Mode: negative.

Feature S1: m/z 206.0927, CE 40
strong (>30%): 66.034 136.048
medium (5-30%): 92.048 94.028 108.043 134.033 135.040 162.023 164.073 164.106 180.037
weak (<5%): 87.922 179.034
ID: No annotation. RT 370 s.
